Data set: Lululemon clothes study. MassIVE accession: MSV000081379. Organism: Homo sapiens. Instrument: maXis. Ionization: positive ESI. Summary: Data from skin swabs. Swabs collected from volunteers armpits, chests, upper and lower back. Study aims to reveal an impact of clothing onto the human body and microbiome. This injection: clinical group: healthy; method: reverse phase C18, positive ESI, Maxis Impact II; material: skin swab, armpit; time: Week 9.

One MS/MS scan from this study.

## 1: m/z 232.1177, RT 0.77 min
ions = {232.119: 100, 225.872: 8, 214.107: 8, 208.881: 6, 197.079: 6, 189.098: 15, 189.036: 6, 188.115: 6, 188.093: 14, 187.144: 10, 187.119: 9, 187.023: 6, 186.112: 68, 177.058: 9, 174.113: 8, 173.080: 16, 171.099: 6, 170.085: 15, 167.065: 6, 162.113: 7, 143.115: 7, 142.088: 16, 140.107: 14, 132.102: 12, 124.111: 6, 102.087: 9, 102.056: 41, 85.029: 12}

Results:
1 (232.1177): C10H18NO5+; most likely C10H17NO5 as [M+H]+. No structure assigned. Likely class: Carboxylic acids and derivatives.
Assigned peaks: m/z 85.029 C4H5O2+; m/z 102.056 C4H8NO2+; m/z 124.111 C8H14N+; m/z 132.102 C6H14NO2+; m/z 140.107 C8H14NO+ (loss of C2H4O4); m/z 142.088 C7H12NO2+ (loss of C3H6O3); m/z 162.113 C7H16NO3+ (loss of C3H2O2); m/z 173.080 C8H13O4+ (loss of C2H5NO); m/z 174.113 C8H16NO3+ (loss of C2H2O2); m/z 186.112 C9H16NO3+ (loss of CH2O2); m/z 188.093 C8H14NO4+ (loss of C2H4O); m/z 197.079 C10H13O4+ (loss of H2O + NH3); m/z 214.107 C10H16NO4+ (loss of H2O); m/z 232.119 C10H18NO5+ (precursor)
